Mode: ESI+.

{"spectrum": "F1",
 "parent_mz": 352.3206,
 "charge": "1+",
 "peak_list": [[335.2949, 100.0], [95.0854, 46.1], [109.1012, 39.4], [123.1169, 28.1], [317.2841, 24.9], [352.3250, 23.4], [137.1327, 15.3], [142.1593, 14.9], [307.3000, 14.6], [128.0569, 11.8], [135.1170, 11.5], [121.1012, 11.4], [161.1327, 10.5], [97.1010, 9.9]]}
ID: The ion is C22H42NO2+. (p = 0.99). Elutes at 18.8 min.
Peak formulas, by exact mass: 352.3250: precursor; 335.2949: C22H39O2+ (NH3 lost); 317.2841: C22H37O+ (H2O + NH3 lost); 307.3000: C21H39O+ (CH3NO lost); 161.1327: C12H17+ (C10H25NO2 lost); 142.1593: C9H20N+; 137.1327: C10H17+; 135.1170: C10H15+; 123.1169: C9H15+; 121.1012: C9H13+; 109.1012: C8H13+; 97.1010: C7H13+; 95.0854: C7H11+

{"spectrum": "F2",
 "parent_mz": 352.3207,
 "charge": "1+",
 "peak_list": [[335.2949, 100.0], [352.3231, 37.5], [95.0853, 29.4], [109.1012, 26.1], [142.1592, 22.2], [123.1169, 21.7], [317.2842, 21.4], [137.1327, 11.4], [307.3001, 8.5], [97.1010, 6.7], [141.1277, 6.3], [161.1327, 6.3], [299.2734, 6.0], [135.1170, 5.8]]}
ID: The ion is C22H42NO2+. (p = 0.99). Elutes at 21.2 min.
Peak formulas, by exact mass: 352.3231: precursor; 335.2949: C22H39O2+ (NH3 lost); 317.2842: C22H37O+ (H2O + NH3 lost); 307.3001: C21H39O+ (CH3NO lost); 299.2734: C22H35+ (2 H2O + NH3 lost); 161.1327: C12H17+ (C10H25NO2 lost); 142.1592: C9H20N+; 141.1277: C9H17O+; 137.1327: C10H17+; 135.1170: C10H15+; 123.1169: C9H15+; 109.1012: C8H13+; 97.1010: C7H13+; 95.0853: C7H11+

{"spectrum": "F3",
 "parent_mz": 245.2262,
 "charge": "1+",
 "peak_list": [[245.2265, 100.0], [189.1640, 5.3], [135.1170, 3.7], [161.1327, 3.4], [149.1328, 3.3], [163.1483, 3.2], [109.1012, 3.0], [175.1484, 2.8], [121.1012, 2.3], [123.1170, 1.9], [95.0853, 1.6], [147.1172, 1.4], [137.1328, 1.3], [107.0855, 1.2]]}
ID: The ion is C18H29+. (p = 0.99). Elutes at 16.7 min.
Peak formulas, by exact mass: 245.2265: precursor; 189.1640: C14H21+ (C4H8 lost); 175.1484: C13H19+ (C5H10 lost); 163.1483: C12H19+ (C6H10 lost); 161.1327: C12H17+ (C6H12 lost); 149.1328: C11H17+ (C7H12 lost); 147.1172: C11H15+ (C7H14 lost); 137.1328: C10H17+ (C8H12 lost); 135.1170: C10H15+ (C8H14 lost); 123.1170: C9H15+ (C9H14 lost); 121.1012: C9H13+ (C9H16 lost); 109.1012: C8H13+ (C10H16 lost); 107.0855: C8H11+ (C10H18 lost); 95.0853: C7H11+ (C11H18 lost)

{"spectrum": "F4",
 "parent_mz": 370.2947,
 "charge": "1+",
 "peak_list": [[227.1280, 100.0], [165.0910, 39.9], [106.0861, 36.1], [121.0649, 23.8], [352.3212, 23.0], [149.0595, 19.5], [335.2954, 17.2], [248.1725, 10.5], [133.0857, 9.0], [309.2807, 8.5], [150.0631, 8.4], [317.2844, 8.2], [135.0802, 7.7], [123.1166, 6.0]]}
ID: The ion is C21H40NO4+. (p = 0.97). Elutes at 17.7 min.
Peak formulas, by exact mass: 227.1280: C12H19O4+ (C9H21N lost); 165.0910: C10H13O2+; 149.0595: C9H9O2+; 135.0802: C9H11O+; 123.1166: C9H15+; 121.0649: C8H9O+

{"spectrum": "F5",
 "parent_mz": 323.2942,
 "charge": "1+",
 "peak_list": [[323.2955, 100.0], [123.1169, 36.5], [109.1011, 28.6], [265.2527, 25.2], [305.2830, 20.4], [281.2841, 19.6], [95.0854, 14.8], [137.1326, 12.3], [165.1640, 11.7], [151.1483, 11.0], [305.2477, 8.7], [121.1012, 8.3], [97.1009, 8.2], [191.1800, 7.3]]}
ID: The ion is C21H39O2+. (p = 1.00). Elutes at 21.4 min.
Peak formulas, by exact mass: 323.2955: precursor; 305.2830: C21H37O+ (H2O lost); 281.2841: C19H37O+ (C2H2O lost); 265.2527: C18H33O+ (C3H6O lost); 191.1800: C14H23+ (C7H16O2 lost); 165.1640: C12H21+ (C9H18O2 lost); 151.1483: C11H19+ (C10H20O2 lost); 137.1326: C10H17+ (C11H22O2 lost); 123.1169: C9H15+; 121.1012: C9H13+; 109.1011: C8H13+; 97.1009: C7H13+; 95.0854: C7H11+

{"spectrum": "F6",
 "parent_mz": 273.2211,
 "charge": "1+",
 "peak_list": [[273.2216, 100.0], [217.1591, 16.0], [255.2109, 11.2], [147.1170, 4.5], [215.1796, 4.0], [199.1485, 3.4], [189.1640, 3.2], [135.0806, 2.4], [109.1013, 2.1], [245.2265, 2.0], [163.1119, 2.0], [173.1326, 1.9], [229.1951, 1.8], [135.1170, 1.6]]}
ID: The ion is C19H29O+. (p = 1.00). Elutes at 19.9 min.
Peak formulas, by exact mass: 273.2216: precursor; 255.2109: C19H27+ (H2O lost); 245.2265: C18H29+ (CO lost); 229.1951: C17H25+ (C2H4O lost); 217.1591: C15H21O+ (C4H8 lost); 215.1796: C16H23+ (C3H6O lost); 199.1485: C15H19+ (C4H10O lost); 189.1640: C14H21+ (C5H8O lost); 173.1326: C13H17+ (C6H12O lost); 163.1119: C11H15O+ (C8H14 lost); 147.1170: C11H15+ (C8H14O lost); 135.1170: C10H15+ (C9H14O lost); 135.0806: C9H11O+ (C10H18 lost); 109.1013: C8H13+ (C11H16O lost)

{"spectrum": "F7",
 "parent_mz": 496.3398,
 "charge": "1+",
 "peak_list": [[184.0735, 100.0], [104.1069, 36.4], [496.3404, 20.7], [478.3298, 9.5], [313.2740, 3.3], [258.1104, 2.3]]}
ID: Lipid: LPC 16:0 (C24H50NO7P, [M+H]+). Branching and the place of the chain on the backbone are not determined. Elutes at 17.4 min.
Peak formulas, by exact mass: 496.3404: precursor; 478.3298: C24H49NO6P+ (H2O lost); 184.0735: C5H15NO4P+; 104.1069: C5H14NO+

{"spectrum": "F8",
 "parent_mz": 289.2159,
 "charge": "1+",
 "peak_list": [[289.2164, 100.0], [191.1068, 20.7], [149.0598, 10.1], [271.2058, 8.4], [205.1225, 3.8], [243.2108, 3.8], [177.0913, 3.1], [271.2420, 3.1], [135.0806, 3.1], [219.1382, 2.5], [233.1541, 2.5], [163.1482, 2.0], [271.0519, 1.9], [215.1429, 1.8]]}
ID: The ion is C19H29O2+. (p = 0.99). Elutes at 20.5 min.
Peak formulas, by exact mass: 289.2164: precursor; 271.2058: C19H27O+ (H2O lost); 243.2108: C18H27+ (CH2O2 lost); 233.1541: C15H21O2+ (C4H8 lost); 219.1382: C14H19O2+ (C5H10 lost); 215.1429: C15H19O+ (C4H10O lost); 205.1225: C13H17O2+ (C6H12 lost); 191.1068: C12H15O2+ (C7H14 lost); 177.0913: C11H13O2+ (C8H16 lost); 163.1482: C12H19+ (C7H10O2 lost); 149.0598: C9H9O2+ (C10H20 lost); 135.0806: C9H11O+ (C10H18O lost)

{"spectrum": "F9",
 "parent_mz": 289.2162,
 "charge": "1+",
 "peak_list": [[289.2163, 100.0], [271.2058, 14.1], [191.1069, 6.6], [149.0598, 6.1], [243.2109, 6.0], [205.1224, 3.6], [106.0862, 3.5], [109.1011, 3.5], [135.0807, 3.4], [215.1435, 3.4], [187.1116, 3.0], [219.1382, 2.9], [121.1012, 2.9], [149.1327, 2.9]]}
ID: The ion is C19H29O2+. (p = 0.99). Elutes at 18.1 min.
Peak formulas, by exact mass: 289.2163: precursor; 271.2058: C19H27O+ (H2O lost); 243.2109: C18H27+ (CH2O2 lost); 219.1382: C14H19O2+ (C5H10 lost); 215.1435: C15H19O+ (C4H10O lost); 205.1224: C13H17O2+ (C6H12 lost); 191.1069: C12H15O2+ (C7H14 lost); 187.1116: C13H15O+ (C6H14O lost); 149.1327: C11H17+ (C8H12O2 lost); 149.0598: C9H9O2+ (C10H20 lost); 135.0807: C9H11O+ (C10H18O lost); 121.1012: C9H13+ (C10H16O2 lost); 109.1011: C8H13+ (C11H16O2 lost)

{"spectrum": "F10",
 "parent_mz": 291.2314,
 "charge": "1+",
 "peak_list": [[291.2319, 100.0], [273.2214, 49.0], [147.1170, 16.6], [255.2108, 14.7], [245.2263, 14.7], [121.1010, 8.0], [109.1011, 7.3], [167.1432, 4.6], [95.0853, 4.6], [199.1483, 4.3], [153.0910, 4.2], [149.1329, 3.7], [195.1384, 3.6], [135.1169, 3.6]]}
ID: Ion C19H31O2+, likely [M+H]+ of C19H30O2; structure open. (p = 0.98). Elutes at 18.4 min.
Peak formulas, by exact mass: 291.2319: precursor; 273.2214: C19H29O+ (H2O lost); 255.2108: C19H27+ (2 H2O lost); 245.2263: C18H29+ (CH2O2 lost); 195.1384: C12H19O2+ (C7H12 lost); 167.1432: C11H19O+ (C8H12O lost); 153.0910: C9H13O2+ (C10H18 lost); 149.1329: C11H17+ (C8H14O2 lost); 147.1170: C11H15+ (C8H16O2 lost); 135.1169: C10H15+ (C9H16O2 lost); 121.1010: C9H13+ (C10H18O2 lost); 109.1011: C8H13+ (C11H18O2 lost); 95.0853: C7H11+ (C12H20O2 lost)

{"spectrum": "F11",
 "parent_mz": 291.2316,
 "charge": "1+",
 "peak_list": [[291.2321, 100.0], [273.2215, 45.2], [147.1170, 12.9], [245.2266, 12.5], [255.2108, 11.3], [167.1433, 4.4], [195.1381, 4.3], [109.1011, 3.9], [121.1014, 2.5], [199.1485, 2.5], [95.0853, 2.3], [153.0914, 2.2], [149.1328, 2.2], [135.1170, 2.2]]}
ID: Ion C19H31O2+, likely [M+H]+ of C19H30O2; structure open. (p = 0.98). Elutes at 17.3 min.
Peak formulas, by exact mass: 291.2321: precursor; 273.2215: C19H29O+ (H2O lost); 255.2108: C19H27+ (2 H2O lost); 245.2266: C18H29+ (CH2O2 lost); 195.1381: C12H19O2+ (C7H12 lost); 167.1433: C11H19O+ (C8H12O lost); 153.0914: C9H13O2+ (C10H18 lost); 149.1328: C11H17+ (C8H14O2 lost); 147.1170: C11H15+ (C8H16O2 lost); 135.1170: C10H15+ (C9H16O2 lost); 121.1014: C9H13+ (C10H18O2 lost); 109.1011: C8H13+ (C11H18O2 lost); 95.0853: C7H11+ (C12H20O2 lost)

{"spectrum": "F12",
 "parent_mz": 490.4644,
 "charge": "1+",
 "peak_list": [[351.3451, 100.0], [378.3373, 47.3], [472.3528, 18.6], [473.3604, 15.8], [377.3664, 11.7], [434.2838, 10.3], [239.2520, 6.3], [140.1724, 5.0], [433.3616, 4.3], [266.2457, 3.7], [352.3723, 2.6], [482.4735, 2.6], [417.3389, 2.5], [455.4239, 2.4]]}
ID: Unknown. Elutes at 21.2 min.

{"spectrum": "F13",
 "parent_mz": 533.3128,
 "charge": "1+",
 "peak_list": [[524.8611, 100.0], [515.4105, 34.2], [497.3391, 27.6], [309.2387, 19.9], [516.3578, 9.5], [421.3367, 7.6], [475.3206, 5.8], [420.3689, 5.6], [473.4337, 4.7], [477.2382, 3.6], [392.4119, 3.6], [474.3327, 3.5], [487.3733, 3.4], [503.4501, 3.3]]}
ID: Not annotated. Elutes at 21.4 min.

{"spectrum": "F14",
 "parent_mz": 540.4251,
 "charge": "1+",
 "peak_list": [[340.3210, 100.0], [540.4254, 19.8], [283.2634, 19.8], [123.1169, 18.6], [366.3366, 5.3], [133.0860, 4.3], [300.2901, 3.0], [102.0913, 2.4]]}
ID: The ion is C31H58NO6+. Likely class: Fatty Acyls. (p = 0.99). Elutes at 21.5 min.
Peak formulas, by exact mass: 540.4254: precursor; 366.3366: C23H44NO2+ (C8H14O4 lost); 340.3210: C21H42NO2+; 283.2634: C18H35O2+; 123.1169: C9H15+

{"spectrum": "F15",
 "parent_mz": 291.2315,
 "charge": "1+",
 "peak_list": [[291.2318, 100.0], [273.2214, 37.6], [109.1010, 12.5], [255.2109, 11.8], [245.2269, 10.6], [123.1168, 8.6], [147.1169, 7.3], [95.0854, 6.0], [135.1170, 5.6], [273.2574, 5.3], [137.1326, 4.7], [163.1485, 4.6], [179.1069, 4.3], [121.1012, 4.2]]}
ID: Ion C19H31O2+, likely [M+H]+ of C19H30O2; structure open. (p = 0.96). Elutes at 19.6 min.
Peak formulas, by exact mass: 291.2318: precursor; 273.2214: C19H29O+ (H2O lost); 255.2109: C19H27+ (2 H2O lost); 245.2269: C18H29+ (CH2O2 lost); 179.1069: C11H15O2+ (C8H16 lost); 163.1485: C12H19+ (C7H12O2 lost); 147.1169: C11H15+ (C8H16O2 lost); 137.1326: C10H17+ (C9H14O2 lost); 135.1170: C10H15+ (C9H16O2 lost); 123.1168: C9H15+ (C10H16O2 lost); 121.1012: C9H13+ (C10H18O2 lost); 109.1010: C8H13+ (C11H18O2 lost); 95.0854: C7H11+ (C12H20O2 lost)

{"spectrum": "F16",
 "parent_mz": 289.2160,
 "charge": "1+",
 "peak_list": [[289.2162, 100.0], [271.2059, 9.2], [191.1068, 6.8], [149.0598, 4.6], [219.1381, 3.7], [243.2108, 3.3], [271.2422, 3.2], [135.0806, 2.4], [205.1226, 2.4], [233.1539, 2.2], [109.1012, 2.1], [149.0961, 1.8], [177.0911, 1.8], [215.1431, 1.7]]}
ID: The ion is C19H29O2+. (p = 0.99). Elutes at 19.1 min.
Peak formulas, by exact mass: 289.2162: precursor; 271.2059: C19H27O+ (H2O lost); 243.2108: C18H27+ (CH2O2 lost); 233.1539: C15H21O2+ (C4H8 lost); 219.1381: C14H19O2+ (C5H10 lost); 215.1431: C15H19O+ (C4H10O lost); 205.1226: C13H17O2+ (C6H12 lost); 191.1068: C12H15O2+ (C7H14 lost); 177.0911: C11H13O2+ (C8H16 lost); 149.0961: C10H13O+ (C9H16O lost); 149.0598: C9H9O2+ (C10H20 lost); 135.0806: C9H11O+ (C10H18O lost); 109.1012: C8H13+ (C11H16O2 lost)

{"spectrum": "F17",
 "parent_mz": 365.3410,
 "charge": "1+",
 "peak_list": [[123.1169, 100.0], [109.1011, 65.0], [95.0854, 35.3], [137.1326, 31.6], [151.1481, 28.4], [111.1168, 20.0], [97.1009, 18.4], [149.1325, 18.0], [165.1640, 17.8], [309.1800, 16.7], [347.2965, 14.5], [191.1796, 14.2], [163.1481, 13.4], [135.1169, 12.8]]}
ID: Ion C24H45O2+, likely [M+H]+ of C24H44O2; structure open. (p = 0.79). Elutes at 21.6 min.
Peak formulas, by exact mass: 191.1796: C14H23+ (C10H22O2 lost); 165.1640: C12H21+; 163.1481: C12H19+; 151.1481: C11H19+; 149.1325: C11H17+; 137.1326: C10H17+; 135.1169: C10H15+; 123.1169: C9H15+; 111.1168: C8H15+; 109.1011: C8H13+; 97.1009: C7H13+; 95.0854: C7H11+

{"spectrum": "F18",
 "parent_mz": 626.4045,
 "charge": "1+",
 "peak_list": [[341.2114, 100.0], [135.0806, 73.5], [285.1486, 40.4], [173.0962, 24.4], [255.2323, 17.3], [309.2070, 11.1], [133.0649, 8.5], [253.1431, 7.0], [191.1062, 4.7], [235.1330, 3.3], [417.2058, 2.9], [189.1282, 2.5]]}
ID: Ion C37H56NO7+, likely [M+NH4]+ of C37H52O7; structure open. Likely class: Benzene and substituted derivatives. (p = 0.95). Elutes at 20.2 min.
Peak formulas, by exact mass: 341.2114: C22H29O3+; 309.2070: C18H29O4+; 285.1486: C18H21O3+; 255.2323: C16H31O2+; 253.1431: C14H21O4+; 191.1062: C12H15O2+; 173.0962: C12H13O+; 135.0806: C9H11O+; 133.0649: C9H9O+

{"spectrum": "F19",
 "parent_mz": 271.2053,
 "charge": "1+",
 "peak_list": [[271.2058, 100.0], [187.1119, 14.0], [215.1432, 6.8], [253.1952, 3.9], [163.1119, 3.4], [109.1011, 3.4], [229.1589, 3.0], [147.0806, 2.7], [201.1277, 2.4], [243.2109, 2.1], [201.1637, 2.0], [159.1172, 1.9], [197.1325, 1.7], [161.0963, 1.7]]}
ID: The ion is C19H27O+. (p = 1.00). Elutes at 19.0 min.
Peak formulas, by exact mass: 271.2058: precursor; 253.1952: C19H25+ (H2O lost); 243.2109: C18H27+ (CO lost); 229.1589: C16H21O+ (C3H6 lost); 215.1432: C15H19O+ (C4H8 lost); 201.1637: C15H21+ (C4H6O lost); 201.1277: C14H17O+ (C5H10 lost); 197.1325: C15H17+ (C4H10O lost); 187.1119: C13H15O+ (C6H12 lost); 163.1119: C11H15O+ (C8H12 lost); 161.0963: C11H13O+ (C8H14 lost); 159.1172: C12H15+ (C7H12O lost); 147.0806: C10H11O+ (C9H16 lost); 109.1011: C8H13+ (C11H14O lost)

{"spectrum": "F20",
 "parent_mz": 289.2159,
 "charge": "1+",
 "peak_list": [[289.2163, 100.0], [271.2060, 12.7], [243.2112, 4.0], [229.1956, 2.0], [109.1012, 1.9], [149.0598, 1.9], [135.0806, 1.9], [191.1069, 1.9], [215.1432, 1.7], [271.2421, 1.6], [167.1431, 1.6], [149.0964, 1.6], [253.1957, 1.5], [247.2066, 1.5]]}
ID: The ion is C19H29O2+. (p = 1.00). Elutes at 16.9 min.
Peak formulas, by exact mass: 289.2163: precursor; 271.2060: C19H27O+ (H2O lost); 253.1957: C19H25+ (2 H2O lost); 247.2066: C17H27O+ (C2H2O lost); 243.2112: C18H27+ (CH2O2 lost); 229.1956: C17H25+ (C2H4O2 lost); 215.1432: C15H19O+ (C4H10O lost); 191.1069: C12H15O2+ (C7H14 lost); 167.1431: C11H19O+ (C8H10O lost); 149.0964: C10H13O+ (C9H16O lost); 149.0598: C9H9O2+ (C10H20 lost); 135.0806: C9H11O+ (C10H18O lost); 109.1012: C8H13+ (C11H16O2 lost)

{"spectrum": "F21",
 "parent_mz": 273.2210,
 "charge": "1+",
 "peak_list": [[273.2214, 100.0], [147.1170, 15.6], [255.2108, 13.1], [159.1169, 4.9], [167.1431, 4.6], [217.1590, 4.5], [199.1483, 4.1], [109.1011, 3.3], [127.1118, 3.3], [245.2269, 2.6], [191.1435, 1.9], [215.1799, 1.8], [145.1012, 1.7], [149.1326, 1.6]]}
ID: The ion is C19H29O+. (p = 1.00). Elutes at 16.7 min.
Peak formulas, by exact mass: 273.2214: precursor; 255.2108: C19H27+ (H2O lost); 245.2269: C18H29+ (CO lost); 217.1590: C15H21O+ (C4H8 lost); 215.1799: C16H23+ (C3H6O lost); 199.1483: C15H19+ (C4H10O lost); 191.1435: C13H19O+ (C6H10 lost); 167.1431: C11H19O+ (C8H10 lost); 159.1169: C12H15+ (C7H14O lost); 149.1326: C11H17+ (C8H12O lost); 147.1170: C11H15+ (C8H14O lost); 145.1012: C11H13+ (C8H16O lost); 127.1118: C8H15O+ (C11H14 lost); 109.1011: C8H13+ (C11H16O lost)

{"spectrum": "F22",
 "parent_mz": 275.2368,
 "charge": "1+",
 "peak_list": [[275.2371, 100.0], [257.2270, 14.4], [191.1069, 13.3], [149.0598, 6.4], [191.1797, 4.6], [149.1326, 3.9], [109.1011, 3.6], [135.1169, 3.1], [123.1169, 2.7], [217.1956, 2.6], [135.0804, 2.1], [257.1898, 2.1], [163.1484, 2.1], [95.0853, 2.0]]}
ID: The ion is C19H31O+. (p = 1.00). Elutes at 20.5 min.
Peak formulas, by exact mass: 275.2371: precursor; 257.2270: C19H29+ (H2O lost); 217.1956: C16H25+ (C3H6O lost); 191.1797: C14H23+ (C5H8O lost); 163.1484: C12H19+ (C7H12O lost); 149.1326: C11H17+ (C8H14O lost); 135.1169: C10H15+ (C9H16O lost); 135.0804: C9H11O+ (C10H20 lost); 123.1169: C9H15+ (C10H16O lost); 109.1011: C8H13+ (C11H18O lost); 95.0853: C7H11+ (C12H20O lost)

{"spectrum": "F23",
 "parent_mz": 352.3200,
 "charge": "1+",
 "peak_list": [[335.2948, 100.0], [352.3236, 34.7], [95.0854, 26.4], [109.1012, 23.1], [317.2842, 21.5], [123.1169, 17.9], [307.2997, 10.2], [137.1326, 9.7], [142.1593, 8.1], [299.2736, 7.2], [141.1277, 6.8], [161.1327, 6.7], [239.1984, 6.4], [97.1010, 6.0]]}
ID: The ion is C22H42NO2+. (p = 0.99). Elutes at 19.8 min.
Peak formulas, by exact mass: 352.3236: precursor; 335.2948: C22H39O2+ (NH3 lost); 317.2842: C22H37O+ (H2O + NH3 lost); 307.2997: C21H39O+ (CH3NO lost); 299.2736: C22H35+ (2 H2O + NH3 lost); 161.1327: C12H17+ (C10H25NO2 lost); 142.1593: C9H20N+; 141.1277: C9H17O+; 137.1326: C10H17+; 123.1169: C9H15+; 109.1012: C8H13+; 97.1010: C7H13+; 95.0854: C7H11+

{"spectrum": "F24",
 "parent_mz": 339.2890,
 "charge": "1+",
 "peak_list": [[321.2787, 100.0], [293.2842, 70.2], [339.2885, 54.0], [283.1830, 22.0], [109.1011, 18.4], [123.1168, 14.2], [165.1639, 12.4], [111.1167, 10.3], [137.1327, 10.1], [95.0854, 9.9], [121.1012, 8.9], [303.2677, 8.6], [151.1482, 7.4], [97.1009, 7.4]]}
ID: Ion C21H39O3+, likely [M+H]+ of C21H38O3; structure open. (p = 0.76). Elutes at 19.8 min.
Peak formulas, by exact mass: 339.2885: precursor; 321.2787: C21H37O2+ (H2O lost); 303.2677: C21H35O+ (2 H2O lost); 293.2842: C20H37O+ (CH2O2 lost); 165.1639: C12H21+ (C9H18O3 lost); 151.1482: C11H19+ (C10H20O3 lost); 137.1327: C10H17+; 123.1168: C9H15+; 121.1012: C9H13+; 111.1167: C8H15+; 109.1011: C8H13+; 97.1009: C7H13+; 95.0854: C7H11+

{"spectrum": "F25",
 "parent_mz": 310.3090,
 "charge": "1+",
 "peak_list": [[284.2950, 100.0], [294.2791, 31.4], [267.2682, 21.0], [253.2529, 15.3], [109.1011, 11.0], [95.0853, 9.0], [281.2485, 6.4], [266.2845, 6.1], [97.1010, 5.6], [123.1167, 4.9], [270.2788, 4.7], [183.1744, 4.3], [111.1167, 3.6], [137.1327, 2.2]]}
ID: The ion is C20H40NO+. (p = 0.99). Elutes at 20.3 min.
Peak formulas, by exact mass: 294.2791: C19H36NO+ (CH4 lost); 284.2950: C18H38NO+ (C2H2 lost); 270.2788: C17H36NO+ (C3H4 lost); 267.2682: C18H35O+ (C2H5N lost); 266.2845: C18H36N+ (C2H4O lost); 253.2529: C17H33O+ (C3H7N lost); 183.1744: C12H23O+ (C8H17N lost); 123.1167: C9H15+ (C11H25NO lost); 109.1011: C8H13+; 97.1010: C7H13+; 95.0853: C7H11+

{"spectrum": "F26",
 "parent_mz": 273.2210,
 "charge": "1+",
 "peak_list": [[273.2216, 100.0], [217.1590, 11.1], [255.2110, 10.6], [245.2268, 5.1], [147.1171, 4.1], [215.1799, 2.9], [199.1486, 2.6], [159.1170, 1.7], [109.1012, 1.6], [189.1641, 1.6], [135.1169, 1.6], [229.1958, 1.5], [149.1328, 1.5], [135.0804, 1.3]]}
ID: The ion is C19H29O+. (p = 1.00). Elutes at 18.9 min.
Peak formulas, by exact mass: 273.2216: precursor; 255.2110: C19H27+ (H2O lost); 245.2268: C18H29+ (CO lost); 229.1958: C17H25+ (C2H4O lost); 217.1590: C15H21O+ (C4H8 lost); 215.1799: C16H23+ (C3H6O lost); 199.1486: C15H19+ (C4H10O lost); 189.1641: C14H21+ (C5H8O lost); 159.1170: C12H15+ (C7H14O lost); 149.1328: C11H17+ (C8H12O lost); 147.1171: C11H15+ (C8H14O lost); 135.1169: C10H15+ (C9H14O lost); 135.0804: C9H11O+ (C10H18 lost); 109.1012: C8H13+ (C11H16O lost)

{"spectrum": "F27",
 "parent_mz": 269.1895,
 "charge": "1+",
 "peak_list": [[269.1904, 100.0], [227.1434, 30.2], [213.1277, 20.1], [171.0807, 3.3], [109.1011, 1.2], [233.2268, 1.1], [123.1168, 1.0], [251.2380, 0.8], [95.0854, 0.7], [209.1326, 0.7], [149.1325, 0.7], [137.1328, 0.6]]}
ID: The ion is C19H25O+. (p = 1.00). Elutes at 17.1 min.
Peak formulas, by exact mass: 269.1904: precursor; 227.1434: C16H19O+ (C3H6 lost); 213.1277: C15H17O+ (C4H8 lost); 171.0807: C12H11O+ (C7H14 lost)

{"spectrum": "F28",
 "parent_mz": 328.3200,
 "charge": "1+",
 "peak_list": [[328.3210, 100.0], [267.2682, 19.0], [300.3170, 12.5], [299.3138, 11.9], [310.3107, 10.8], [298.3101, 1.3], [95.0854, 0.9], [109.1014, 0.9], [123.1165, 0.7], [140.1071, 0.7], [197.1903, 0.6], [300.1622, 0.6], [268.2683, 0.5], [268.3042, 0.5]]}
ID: The ion is C20H42NO2+. (p = 1.00). Elutes at 18.8 min.
Peak formulas, by exact mass: 328.3210: precursor; 310.3107: C20H40NO+ (H2O lost); 298.3101: C19H40NO+ (CH2O lost); 267.2682: C18H35O+ (C2H7NO lost); 109.1014: C8H13+; 95.0854: C7H11+

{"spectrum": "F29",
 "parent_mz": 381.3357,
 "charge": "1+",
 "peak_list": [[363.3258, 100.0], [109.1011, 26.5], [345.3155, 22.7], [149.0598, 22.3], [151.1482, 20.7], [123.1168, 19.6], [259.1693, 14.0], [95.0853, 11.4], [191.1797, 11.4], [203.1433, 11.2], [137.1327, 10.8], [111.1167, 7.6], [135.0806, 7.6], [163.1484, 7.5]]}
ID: Ion C24H45O3+, likely [M+H]+ of C24H44O3; structure open. (p = 0.80). Elutes at 21.4 min.
Peak formulas, by exact mass: 363.3258: C24H43O2+ (H2O lost); 345.3155: C24H41O+ (2 H2O lost); 203.1433: C14H19O+ (C10H26O2 lost); 191.1797: C14H23+ (C10H22O3 lost); 163.1484: C12H19+; 151.1482: C11H19+; 137.1327: C10H17+; 135.0806: C9H11O+; 123.1168: C9H15+; 111.1167: C8H15+; 109.1011: C8H13+; 95.0853: C7H11+

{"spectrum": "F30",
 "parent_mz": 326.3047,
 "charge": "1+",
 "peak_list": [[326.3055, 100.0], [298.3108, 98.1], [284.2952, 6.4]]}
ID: The ion is C20H40NO2+. (p = 1.00). Elutes at 19.2 min.
Peak formulas, by exact mass: 326.3055: precursor; 298.3108: C19H40NO+ (CO lost); 284.2952: C18H38NO+ (C2H2O lost)

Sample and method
Species: Homo sapiens
MS platform: LTQ Orbitrap Velos
Study design: Primary human microvascular endothelial cells were infected with icMERS-CoV or mock-treated, and lipids were profiled over a 0 to 48 h time course. The design compares infected cells with time-matched mock controls to capture the host lipidome response.
Material: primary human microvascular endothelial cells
Extract: MPLEx chloroform phase (lipids)
Time: 36 h
Method: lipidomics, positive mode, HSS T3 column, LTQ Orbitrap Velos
Treatment: icMERS-CoV infection
Data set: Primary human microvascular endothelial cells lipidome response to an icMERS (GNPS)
